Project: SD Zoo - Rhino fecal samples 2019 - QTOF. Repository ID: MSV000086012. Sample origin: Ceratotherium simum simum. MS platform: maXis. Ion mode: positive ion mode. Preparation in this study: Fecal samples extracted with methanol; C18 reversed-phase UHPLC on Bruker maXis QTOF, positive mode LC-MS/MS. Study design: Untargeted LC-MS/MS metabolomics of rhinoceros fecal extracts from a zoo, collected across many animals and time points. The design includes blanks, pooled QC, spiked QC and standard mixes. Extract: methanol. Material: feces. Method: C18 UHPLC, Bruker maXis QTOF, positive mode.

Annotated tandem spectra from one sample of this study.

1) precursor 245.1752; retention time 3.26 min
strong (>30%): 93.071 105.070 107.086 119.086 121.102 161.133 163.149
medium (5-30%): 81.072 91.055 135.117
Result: Likely formula C13H24O4 ([M+H]+, ion C13H25O4+).
Peak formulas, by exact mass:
  m/z 91.055 C7H7+ loss of C6H18O4
  m/z 93.071 C7H9+ loss of C6H16O4
  m/z 105.070 C8H9+ loss of C5H16O4
  m/z 107.086 C8H11+ loss of C5H14O4
  m/z 119.086 C9H11+ loss of C4H14O4
  m/z 121.102 C9H13+ loss of C4H12O4
  m/z 135.117 C10H15+ loss of C3H10O4
  m/z 161.133 C12H17+ loss of CH8O4
  m/z 163.149 C12H19+ loss of CH6O4

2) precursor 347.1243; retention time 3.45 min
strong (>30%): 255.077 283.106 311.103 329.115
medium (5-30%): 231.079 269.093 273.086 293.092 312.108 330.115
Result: Likely formula C17H18N2O6 ([M+H]+, ion C17H19N2O6+).
Peak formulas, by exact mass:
  m/z 255.077 C14H11N2O3+ loss of C3H8O3
  m/z 269.093 C15H13N2O3+ loss of C2H6O3
  m/z 273.086 C14H13N2O4+ loss of C3H6O2
  m/z 283.106 C16H15N2O3+ loss of CH2O2 + H2O
  m/z 293.092 C17H13N2O3+ loss of 3 H2O
  m/z 311.103 C17H15N2O4+ loss of 2 H2O
  m/z 329.115 C17H17N2O5+ loss of H2O

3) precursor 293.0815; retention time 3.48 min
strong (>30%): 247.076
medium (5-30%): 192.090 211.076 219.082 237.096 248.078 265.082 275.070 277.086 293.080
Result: Ion formula C18H13O4+; adduct and structure open.
Peak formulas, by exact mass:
  m/z 211.076 C14H11O2+ loss of C4H2O2
  m/z 219.082 C16H11O+ loss of C2H2O3
  m/z 247.076 C17H11O2+ loss of CH2O2
  m/z 275.070 C18H11O3+ loss of H2O
  m/z 293.080 C18H13O4+ precursor
Possible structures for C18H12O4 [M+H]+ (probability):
  2,3-bis(4-hydroxyphenyl)cyclohexa-2,5-diene-1,4-dione, O=C1C=CC(=O)C(c2ccc(O)cc2)=C1c1ccc(O)cc1, p=6%
  4,5,9-trihydroxy-2-methylbenzo[b]fluoren-10-one, Cc1cc(O)c2c(c1)C=C1C(=O)c3c(O)cccc3C(O)=C12, p=4%
  something else, p=90%

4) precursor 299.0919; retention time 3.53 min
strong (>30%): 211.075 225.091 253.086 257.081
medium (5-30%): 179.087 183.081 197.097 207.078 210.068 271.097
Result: Ion formula C17H15O5+; adduct and structure open.
Peak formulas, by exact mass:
  m/z 179.087 C14H11+ loss of C3H4O5
  m/z 183.081 C13H11O+ loss of C4H4O4
  m/z 197.097 C14H13O+ loss of C3H2O4
  m/z 211.075 C14H11O2+ loss of C3H4O3
  m/z 225.091 C15H13O2+ loss of C2H2O3
  m/z 253.086 C16H13O3+ loss of CH2O2
  m/z 257.081 C15H13O4+ loss of C2H2O
  m/z 271.097 C16H15O4+ loss of CO

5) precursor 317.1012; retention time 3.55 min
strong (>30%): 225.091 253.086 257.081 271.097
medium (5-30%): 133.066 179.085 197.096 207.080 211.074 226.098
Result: Likely formula C17H16O6 ([M+H]+, ion C17H17O6+).
Peak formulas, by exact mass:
  m/z 133.066 C9H9O+ loss of C8H8O5
  m/z 179.085 C14H11+ loss of C3H6O6
  m/z 197.096 C14H13O+ loss of C3H4O5
  m/z 207.080 C15H11O+ loss of C2H6O5
  m/z 211.074 C14H11O2+ loss of C3H6O4
  m/z 225.091 C15H13O2+ loss of C2H4O4
  m/z 253.086 C16H13O3+ loss of CH2O2 + H2O
  m/z 257.081 C15H13O4+ loss of C2H4O2
  m/z 271.097 C16H15O4+ loss of CH2O2
Possible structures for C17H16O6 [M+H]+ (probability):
  O=C(O)Cc1cc(Cc2ccc(O)c(CC(=O)O)c2)ccc1O, p=8%
  O=C(O)CCc1ccc(O)c(-c2cc(CC(=O)O)ccc2O)c1 (in silico), p=3%
  something else, p=89%

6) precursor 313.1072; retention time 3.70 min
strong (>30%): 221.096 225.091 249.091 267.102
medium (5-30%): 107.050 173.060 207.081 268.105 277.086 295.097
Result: Ion formula C18H17O5+; adduct and structure open.
Peak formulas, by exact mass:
  m/z 107.050 C7H7O+
  m/z 173.060 C11H9O2+ loss of C7H8O3
  m/z 207.081 C15H11O+ loss of C3H6O4
  m/z 221.096 C16H13O+ loss of C2H4O4
  m/z 225.091 C15H13O2+ loss of C3H4O3
  m/z 249.091 C17H13O2+ loss of CH2O2 + H2O
  m/z 267.102 C17H15O3+ loss of CH2O2
  m/z 277.086 C18H13O3+ loss of 2 H2O
  m/z 295.097 C18H15O4+ loss of H2O

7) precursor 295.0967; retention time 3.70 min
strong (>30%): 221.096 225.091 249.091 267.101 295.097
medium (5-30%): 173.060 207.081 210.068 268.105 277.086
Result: Ion formula C18H15O4+; adduct and structure open.
Peak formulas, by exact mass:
  m/z 173.060 C11H9O2+ loss of C7H6O2
  m/z 207.081 C15H11O+ loss of C3H4O3
  m/z 221.096 C16H13O+ loss of C2H2O3
  m/z 225.091 C15H13O2+ loss of C3H2O2
  m/z 249.091 C17H13O2+ loss of CH2O2
  m/z 267.101 C17H15O3+ loss of CO
  m/z 277.086 C18H13O3+ loss of H2O
  m/z 295.097 C18H15O4+ precursor

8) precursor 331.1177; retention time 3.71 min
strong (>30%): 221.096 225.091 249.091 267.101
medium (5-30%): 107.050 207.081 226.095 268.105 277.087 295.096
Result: Likely formula C18H18O6 ([M+H]+, ion C18H19O6+).
Peak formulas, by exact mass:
  m/z 107.050 C7H7O+
  m/z 207.081 C15H11O+ loss of C3H8O5
  m/z 221.096 C16H13O+ loss of C2H6O5
  m/z 225.091 C15H13O2+ loss of C3H6O4
  m/z 249.091 C17H13O2+ loss of CH6O4
  m/z 267.101 C17H15O3+ loss of CH2O2 + H2O
  m/z 277.087 C18H13O3+ loss of 3 H2O
  m/z 295.096 C18H15O4+ loss of 2 H2O

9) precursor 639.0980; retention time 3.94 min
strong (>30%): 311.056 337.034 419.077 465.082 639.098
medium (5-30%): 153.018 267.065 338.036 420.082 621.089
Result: Likely formula C30H22O16 ([M+H]+, ion C30H23O16+).
Peak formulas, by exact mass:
  m/z 153.018 C7H5O4+
  m/z 267.065 C16H11O4+
  m/z 311.056 C17H11O6+
  m/z 419.077 C23H15O8+
  m/z 465.082 C24H17O10+ loss of C6H6O6
  m/z 621.089 C30H21O15+ loss of H2O
  m/z 639.098 C30H23O16+ precursor

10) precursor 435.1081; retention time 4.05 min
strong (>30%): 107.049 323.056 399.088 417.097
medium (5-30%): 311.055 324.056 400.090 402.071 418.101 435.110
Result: Likely formula C24H18O8 ([M+H]+, ion C24H19O8+).
Peak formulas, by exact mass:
  m/z 107.049 C7H7O+
  m/z 311.055 C17H11O6+ loss of C7H8O2
  m/z 323.056 C18H11O6+ loss of C6H8O2
  m/z 399.088 C24H15O6+ loss of 2 H2O
  m/z 417.097 C24H17O7+ loss of H2O
  m/z 435.110 C24H19O8+ precursor

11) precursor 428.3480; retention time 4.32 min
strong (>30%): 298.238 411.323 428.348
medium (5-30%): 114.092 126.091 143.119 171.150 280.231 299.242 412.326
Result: Likely formula C23H45N3O4 ([M+H]+, ion C23H46N3O4+).
Peak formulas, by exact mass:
  m/z 114.092 C6H12NO+
  m/z 126.091 C7H12NO+
  m/z 171.150 C9H19N2O+
  m/z 298.238 C17H32NO3+ loss of C6H14N2O
  m/z 411.323 C23H43N2O4+ loss of NH3
  m/z 428.348 C23H46N3O4+ precursor
Possible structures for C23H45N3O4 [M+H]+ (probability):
  CC(=O)NCCCCNCCCNC(=O)CCCCCCCCCCCCC(=O)O (in silico), p=20%
  CC(=O)NCCCNCCCCNC(=O)CCCCCCCCCCCCC(=O)O (in silico), p=4%
  something else, p=76%

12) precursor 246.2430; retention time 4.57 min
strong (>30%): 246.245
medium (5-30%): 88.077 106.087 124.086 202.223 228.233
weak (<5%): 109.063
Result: Ion formula C14H32NO2+; adduct and structure open.
Peak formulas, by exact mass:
  m/z 88.077 C4H10NO+ loss of C10H22O
  m/z 106.087 C4H12NO2+ loss of C10H20
  m/z 228.233 C14H30NO+ loss of H2O
  m/z 246.245 C14H32NO2+ precursor
Possible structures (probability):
  2-[decyl(2-hydroxyethyl)amino]ethanol, CCCCCCCCCCN(CCO)CCO as [M+H]+, p=45%
  Myristic acid, CCCCCCCCCCCCCC(=O)O as [M+NH4]+, p=7%
  something else, p=48%

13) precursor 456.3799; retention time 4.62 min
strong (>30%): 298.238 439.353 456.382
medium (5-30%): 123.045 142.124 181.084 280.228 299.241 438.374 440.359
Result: Likely formula C25H49N3O4 ([M+H]+, ion C25H50N3O4+).
Peak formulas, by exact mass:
  m/z 142.124 C8H16NO+
  m/z 280.228 C17H30NO2+ loss of C8H20N2O2
  m/z 298.238 C17H32NO3+ loss of C8H18N2O
  m/z 439.353 C25H47N2O4+ loss of NH3
  m/z 456.382 C25H50N3O4+ precursor

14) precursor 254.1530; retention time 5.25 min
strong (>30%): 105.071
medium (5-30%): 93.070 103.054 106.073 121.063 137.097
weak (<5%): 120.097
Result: Ion formula C17H20NO+; adduct and structure open.
Peak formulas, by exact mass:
  m/z 93.070 C7H9+ loss of C10H11NO
  m/z 103.054 C8H7+ loss of C9H13NO
  m/z 105.071 C8H9+ loss of C9H11NO
  m/z 137.097 C9H13O+ loss of C8H7N

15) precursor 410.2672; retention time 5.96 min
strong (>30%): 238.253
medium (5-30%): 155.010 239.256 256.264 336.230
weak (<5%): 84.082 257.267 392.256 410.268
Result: Lipid LPE O-14:1 (C19H40NO6P, [M+H]+); chains and positions are not fixed.
Peak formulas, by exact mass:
  m/z 155.010 C3H8O5P+
  m/z 238.253 C16H32N+ loss of C3H9O6P
  m/z 256.264 C16H34NO+ loss of C3H7O5P
  m/z 336.230 C16H35NO4P+ loss of C3H6O2
  m/z 410.268 C19H41NO6P+ precursor

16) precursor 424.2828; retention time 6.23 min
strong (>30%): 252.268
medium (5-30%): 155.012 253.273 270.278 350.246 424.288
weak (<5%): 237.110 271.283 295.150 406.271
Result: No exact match. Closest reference: LPE O-16:1 ([M+H]+ 438.2979), shifted by -14.0157 (-CH2). That gives C20H42NO6P ([M+H]+). Suggests one CH2 fewer (demethylated form or lower homolog). The formula is firmer than the structure.
Peak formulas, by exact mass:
  m/z 252.268 C17H34N+ loss of C3H9O6P
  m/z 270.278 C17H36NO+ loss of C3H7O5P
  m/z 350.246 C17H37NO4P+ loss of C3H6O2
  m/z 406.271 C20H41NO5P+ loss of H2O

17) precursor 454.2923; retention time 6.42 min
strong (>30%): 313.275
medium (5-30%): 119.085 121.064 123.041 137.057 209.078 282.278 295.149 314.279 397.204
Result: Fragments are those of a lysophosphatidylethanolamine. Mass fits LPE 16:0, C21H44NO7P, as [M+H]+. Branching and the place of the chain on the backbone are not determined.
Peak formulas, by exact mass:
  m/z 119.085 C9H11+
  m/z 282.278 C18H36NO+ loss of C3H9O6P
  m/z 313.275 C19H37O3+ loss of C2H8NO4P

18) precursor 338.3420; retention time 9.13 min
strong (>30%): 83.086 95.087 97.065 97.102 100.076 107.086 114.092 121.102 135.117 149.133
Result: Ion formula C22H44NO+; adduct and structure open.
Peak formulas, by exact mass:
  m/z 83.086 C6H11+
  m/z 95.087 C7H11+
  m/z 97.065 C6H9O+
  m/z 97.102 C7H13+
  m/z 100.076 C5H10NO+
  m/z 107.086 C8H11+
  m/z 114.092 C6H12NO+
  m/z 121.102 C9H13+
  m/z 135.117 C10H15+
  m/z 149.133 C11H17+ loss of C11H27NO

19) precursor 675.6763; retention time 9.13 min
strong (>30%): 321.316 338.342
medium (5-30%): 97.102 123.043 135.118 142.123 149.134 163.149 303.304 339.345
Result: Ion formula C44H87N2O2+; adduct and structure open. Class: Fatty Acyls.
Peak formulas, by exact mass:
  m/z 97.102 C7H13+
  m/z 135.118 C10H15+
  m/z 142.123 C8H16NO+
  m/z 149.134 C11H17+
  m/z 163.149 C12H19+
  m/z 303.304 C22H39+
  m/z 321.316 C22H41O+
  m/z 338.342 C22H44NO+

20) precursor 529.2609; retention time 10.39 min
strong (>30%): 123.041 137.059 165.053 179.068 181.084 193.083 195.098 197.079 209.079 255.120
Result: Unknown.

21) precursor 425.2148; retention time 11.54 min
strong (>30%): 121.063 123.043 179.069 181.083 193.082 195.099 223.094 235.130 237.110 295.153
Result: Likely formula C20H34O8 ([M+Na]+, ion C20H34NaO8+).
